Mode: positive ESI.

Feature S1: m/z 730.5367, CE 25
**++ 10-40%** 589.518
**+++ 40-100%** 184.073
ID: Composition C40H77NO8P+; not identified further. Class: Glycerophospholipids. Estimated probability 0.99. It comes off at 10.4 min.
Peak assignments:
  184.073 C5H15NO4P+
  589.518 C38H69O4+

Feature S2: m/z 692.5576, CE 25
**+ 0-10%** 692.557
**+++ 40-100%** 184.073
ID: Lipid PC O-30:0 (C38H78NO7P, [M+H]+); chains and positions are not fixed. Estimated probability 0.96. It comes off at 10.4 min.
Peak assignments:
  184.073 C5H15NO4P+
  692.557 C38H79NO7P+ precursor

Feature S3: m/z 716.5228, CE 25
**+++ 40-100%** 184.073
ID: Likely formula C39H74NO8P ([M+H]+, ion C39H75NO8P+). Class: Glycerophospholipids. Estimated probability 0.99. It comes off at 10.4 min.
Peak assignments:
  184.073 C5H15NO4P+

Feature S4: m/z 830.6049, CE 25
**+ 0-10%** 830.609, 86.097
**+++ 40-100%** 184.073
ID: Tentative composition C49H85NO7P+. This ion alone may not settle the call. Estimated probability 0.74. It comes off at 10.3 min.
Peak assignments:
  86.097 C5H12N+
  184.073 C5H15NO4P+
  830.609 C49H85NO7P+ precursor

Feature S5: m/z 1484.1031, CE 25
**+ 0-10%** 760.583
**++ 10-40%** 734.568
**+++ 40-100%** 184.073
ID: Not annotated. It comes off at 10.4 min.

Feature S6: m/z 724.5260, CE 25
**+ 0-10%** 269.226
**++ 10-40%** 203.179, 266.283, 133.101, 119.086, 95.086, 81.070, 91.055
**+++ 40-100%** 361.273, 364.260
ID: Composition C41H75NO7P+; not identified further. Class: Glycerophospholipids. Estimated probability 1.00. It comes off at 10.4 min.
Peak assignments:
  81.070 C6H9+
  91.055 C7H7+
  95.086 C7H11+
  119.086 C9H11+
  133.101 C10H13+
  203.179 C15H23+
  269.226 C20H29+
  361.273 C23H37O3+
  364.260 C22H36O4+•

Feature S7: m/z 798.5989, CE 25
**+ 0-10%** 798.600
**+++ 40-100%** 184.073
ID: Tentative composition C45H85NO8P+. It comes off at 10.4 min.
Peak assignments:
  184.073 C5H15NO4P+
  798.600 C45H85NO8P+ precursor

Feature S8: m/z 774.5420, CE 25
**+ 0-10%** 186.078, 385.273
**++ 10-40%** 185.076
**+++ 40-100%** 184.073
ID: Composition C45H77NO7P+; not identified further. Class: Glycerophospholipids. Estimated probability 0.99. It comes off at 10.3 min.
Peak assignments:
  184.073 C5H15NO4P+

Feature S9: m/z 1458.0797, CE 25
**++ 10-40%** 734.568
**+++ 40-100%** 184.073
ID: Not annotated. It comes off at 10.3 min.

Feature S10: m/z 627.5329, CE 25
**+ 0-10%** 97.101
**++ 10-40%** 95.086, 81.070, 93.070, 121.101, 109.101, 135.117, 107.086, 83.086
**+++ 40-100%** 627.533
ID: Likely formula C41H72O5 ([M+H-H2O]+, ion C41H71O4+). Class: Glycerolipids. Estimated probability 0.97. It comes off at 10.4 min.
Peak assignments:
  81.070 C6H9+
  83.086 C6H11+
  93.070 C7H9+
  95.086 C7H11+
  97.101 C7H13+
  107.086 C8H11+
  109.101 C8H13+
  121.101 C9H13+
  135.117 C10H15+
  627.533 C41H71O4+ precursor

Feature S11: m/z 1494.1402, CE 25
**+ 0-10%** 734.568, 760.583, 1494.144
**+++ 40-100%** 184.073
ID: Unknown. It comes off at 10.4 min.

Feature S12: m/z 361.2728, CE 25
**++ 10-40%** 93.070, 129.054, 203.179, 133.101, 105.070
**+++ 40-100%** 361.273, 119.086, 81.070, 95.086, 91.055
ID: Composition C23H37O3+; not identified further. Possibly formed in the source. Estimated probability 1.00. It comes off at 10.4 min.
Peak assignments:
  81.070 C6H9+
  91.055 C7H7+
  93.070 C7H9+
  95.086 C7H11+
  105.070 C8H9+
  119.086 C9H11+
  129.054 C6H9O3+
  133.101 C10H13+
  203.179 C15H23+
  361.273 C23H37O3+ precursor

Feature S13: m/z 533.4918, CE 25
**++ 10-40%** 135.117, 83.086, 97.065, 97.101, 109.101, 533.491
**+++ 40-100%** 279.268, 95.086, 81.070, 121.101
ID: Composition C35H65O3+; not identified further. Estimated probability 0.94. It comes off at 10.4 min.
Peak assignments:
  81.070 C6H9+
  83.086 C6H11+
  95.086 C7H11+
  97.065 C6H9O+
  97.101 C7H13+
  109.101 C8H13+
  121.101 C9H13+
  135.117 C10H15+
  279.268 C19H35O+
  533.491 C35H65O3+ precursor

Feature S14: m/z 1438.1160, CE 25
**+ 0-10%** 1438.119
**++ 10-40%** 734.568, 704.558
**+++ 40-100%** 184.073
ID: Unknown. It comes off at 10.4 min.

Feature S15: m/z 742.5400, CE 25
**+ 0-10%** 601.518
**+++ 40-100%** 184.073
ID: Composition C41H77NO8P+; not identified further. Class: Glycerophospholipids. Estimated probability 1.00. It comes off at 10.3 min.
Peak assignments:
  184.073 C5H15NO4P+
  601.518 C39H69O4+

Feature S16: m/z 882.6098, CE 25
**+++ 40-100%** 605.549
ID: Not annotated. It comes off at 10.4 min.

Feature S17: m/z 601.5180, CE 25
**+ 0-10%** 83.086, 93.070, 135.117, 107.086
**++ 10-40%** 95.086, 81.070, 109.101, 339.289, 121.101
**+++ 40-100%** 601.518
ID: Composition C39H69O4+; not identified further. Class: Glycerolipids. Estimated probability 1.00. It comes off at 10.4 min.
Peak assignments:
  81.070 C6H9+
  83.086 C6H11+
  93.070 C7H9+
  95.086 C7H11+
  107.086 C8H11+
  109.101 C8H13+
  121.101 C9H13+
  135.117 C10H15+
  339.289 C21H39O3+
  601.518 C39H69O4+ precursor

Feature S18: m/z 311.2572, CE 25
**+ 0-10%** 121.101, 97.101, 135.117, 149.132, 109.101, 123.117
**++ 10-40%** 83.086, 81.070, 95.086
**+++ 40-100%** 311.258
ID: Composition C19H35O3+; not identified further. Class: Glycerolipids. Possibly formed in the source. Estimated probability 1.00. It comes off at 10.3 min.
Peak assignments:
  81.070 C6H9+
  83.086 C6H11+
  95.086 C7H11+
  97.101 C7H13+
  109.101 C8H13+
  121.101 C9H13+
  123.117 C9H15+
  135.117 C10H15+
  149.132 C11H17+
  311.258 C19H35O3+ precursor

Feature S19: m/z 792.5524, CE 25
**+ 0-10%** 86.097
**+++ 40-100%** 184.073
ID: Tentative composition C45H79NO8P+. It comes off at 10.4 min.
Peak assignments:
  86.097 C5H12N+
  184.073 C5H15NO4P+

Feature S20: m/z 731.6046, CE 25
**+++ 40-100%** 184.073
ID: Fragments are those of a sphingomyelin. Mass fits SM 36:1;O2, C41H83N2O6P, as [M+H]+. It comes off at 10.3 min.
Peak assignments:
  184.073 C5H15NO4P+

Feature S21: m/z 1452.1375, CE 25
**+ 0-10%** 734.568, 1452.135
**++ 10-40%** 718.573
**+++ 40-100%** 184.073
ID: Not annotated. It comes off at 10.4 min.

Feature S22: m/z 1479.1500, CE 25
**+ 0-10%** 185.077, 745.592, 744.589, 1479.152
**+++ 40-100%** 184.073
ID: No annotation. It comes off at 10.3 min.

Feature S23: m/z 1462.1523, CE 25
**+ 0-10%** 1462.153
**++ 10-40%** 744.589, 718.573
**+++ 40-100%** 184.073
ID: Unknown. It comes off at 10.4 min.

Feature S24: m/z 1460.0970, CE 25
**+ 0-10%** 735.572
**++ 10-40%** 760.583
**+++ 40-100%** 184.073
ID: No confident match or formula. It comes off at 10.4 min.

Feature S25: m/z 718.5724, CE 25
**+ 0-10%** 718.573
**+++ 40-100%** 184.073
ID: Likely formula C40H80NO7P ([M+H]+, ion C40H81NO7P+). Class: Glycerophospholipids. Estimated probability 0.96. It comes off at 10.3 min.
Peak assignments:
  184.073 C5H15NO4P+
  718.573 C40H81NO7P+ precursor

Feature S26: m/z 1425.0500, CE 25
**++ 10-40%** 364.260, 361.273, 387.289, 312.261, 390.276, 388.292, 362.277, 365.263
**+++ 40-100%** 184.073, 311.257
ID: No annotation. It comes off at 10.4 min.

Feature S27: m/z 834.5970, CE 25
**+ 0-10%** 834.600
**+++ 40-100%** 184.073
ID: Lipid PC 40:6 (C48H84NO8P, [M+H]+); chains and positions are not fixed. Estimated probability 0.98. It comes off at 10.4 min.
Peak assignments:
  184.073 C5H15NO4P+
  834.600 C48H85NO8P+ precursor

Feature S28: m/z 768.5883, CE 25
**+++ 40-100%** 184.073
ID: Lipid PC O-36:4 (C44H82NO7P, [M+H]+); chains and positions are not fixed. Estimated probability 0.98. It comes off at 10.4 min.
Peak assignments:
  184.073 C5H15NO4P+

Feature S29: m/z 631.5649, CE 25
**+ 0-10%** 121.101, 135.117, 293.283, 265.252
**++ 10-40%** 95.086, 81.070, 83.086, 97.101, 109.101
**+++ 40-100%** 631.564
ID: Likely formula C41H76O5 ([M+H-H2O]+, ion C41H75O4+). Class: Glycerolipids. Estimated probability 0.95. It comes off at 10.4 min.
Peak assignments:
  81.070 C6H9+
  83.086 C6H11+
  95.086 C7H11+
  97.101 C7H13+
  109.101 C8H13+
  121.101 C9H13+
  135.117 C10H15+
  265.252 C18H33O+
  631.564 C41H75O4+ precursor

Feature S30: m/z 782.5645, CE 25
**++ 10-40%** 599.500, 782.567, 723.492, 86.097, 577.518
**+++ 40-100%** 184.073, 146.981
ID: Composition C42H82NNaO8P+; not identified further. Class: Glycerophospholipids. Estimated probability 0.97. It comes off at 10.4 min.
Peak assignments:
  86.097 C5H12N+
  146.981 C2H5NaO4P+
  599.500 C37H68NaO4+
  723.492 C39H73NaO8P+
  782.567 C42H82NNaO8P+ precursor

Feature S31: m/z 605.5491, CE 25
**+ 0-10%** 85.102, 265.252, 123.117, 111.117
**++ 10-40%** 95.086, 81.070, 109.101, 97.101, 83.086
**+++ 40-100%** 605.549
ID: Composition C39H73O4+; not identified further. Class: Glycerolipids. Estimated probability 1.00. It comes off at 10.3 min.
Peak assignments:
  81.070 C6H9+
  83.086 C6H11+
  85.102 C6H13+
  95.086 C7H11+
  97.101 C7H13+
  109.101 C8H13+
  111.117 C8H15+
  123.117 C9H15+
  265.252 C18H33O+
  605.549 C39H73O4+ precursor

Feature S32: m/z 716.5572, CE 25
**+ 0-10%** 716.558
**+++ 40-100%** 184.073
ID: ether phosphatidylcholine; PC O-32:2; C40H78NO7P; [M+H]+. It comes off at 10.4 min.
Peak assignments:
  184.073 C5H15NO4P+
  716.558 C40H79NO7P+ precursor

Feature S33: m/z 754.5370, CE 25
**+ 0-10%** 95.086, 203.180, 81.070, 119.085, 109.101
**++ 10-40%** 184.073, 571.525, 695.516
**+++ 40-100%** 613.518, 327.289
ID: Composition C42H77NO8P+; not identified further. Class: Glycerophospholipids. Estimated probability 1.00. It comes off at 10.4 min.
Peak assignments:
  81.070 C6H9+
  95.086 C7H11+
  109.101 C8H13+
  119.085 C9H11+
  184.073 C5H15NO4P+
  203.180 C15H23+
  327.289 C20H39O3+
  613.518 C40H69O4+

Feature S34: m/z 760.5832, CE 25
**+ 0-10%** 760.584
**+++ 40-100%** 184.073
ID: Likely formula C42H82NO8P ([M+H]+, ion C42H83NO8P+). Class: Glycerophospholipids. Estimated probability 0.94. It comes off at 10.4 min.
Peak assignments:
  184.073 C5H15NO4P+
  760.584 C42H83NO8P+ precursor

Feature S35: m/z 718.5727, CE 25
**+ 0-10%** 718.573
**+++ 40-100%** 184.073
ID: Likely formula C40H80NO7P ([M+H]+, ion C40H81NO7P+). Class: Glycerophospholipids. Estimated probability 0.96. It comes off at 10.5 min.
Peak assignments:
  184.073 C5H15NO4P+
  718.573 C40H81NO7P+ precursor

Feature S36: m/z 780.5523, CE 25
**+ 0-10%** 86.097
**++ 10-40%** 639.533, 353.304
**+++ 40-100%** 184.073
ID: Composition C44H79NO8P+; not identified further. Class: Glycerophospholipids. Estimated probability 0.98. It comes off at 10.4 min.
Peak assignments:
  86.097 C5H12N+
  184.073 C5H15NO4P+
  353.304 C22H41O3+

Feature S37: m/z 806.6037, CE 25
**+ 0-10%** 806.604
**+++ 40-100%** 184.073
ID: Tentative composition C47H85NO7P+. It comes off at 10.4 min.
Peak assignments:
  184.073 C5H15NO4P+
  806.604 C47H85NO7P+ precursor

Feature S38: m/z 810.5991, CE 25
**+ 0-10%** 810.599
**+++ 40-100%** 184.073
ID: Likely formula C46H84NO8P ([M+H]+, ion C46H85NO8P+). Class: Glycerophospholipids. Estimated probability 1.00. It comes off at 10.4 min.
Peak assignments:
  184.073 C5H15NO4P+
  810.599 C46H85NO8P+ precursor

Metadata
Organism or sample type: Homo sapiens
MS platform: ABI Sciex 6600 TripleTOF
Sample: strain: PLC/PRF/5 (PLC) hepatocellular carcinoma cell line; material: Cultured cells; genotype: circLARP2 knockout; chromatography: HILIC; ACQUITY UPLC BEH Amide (100 x 2.1mm,1.7um)
Project: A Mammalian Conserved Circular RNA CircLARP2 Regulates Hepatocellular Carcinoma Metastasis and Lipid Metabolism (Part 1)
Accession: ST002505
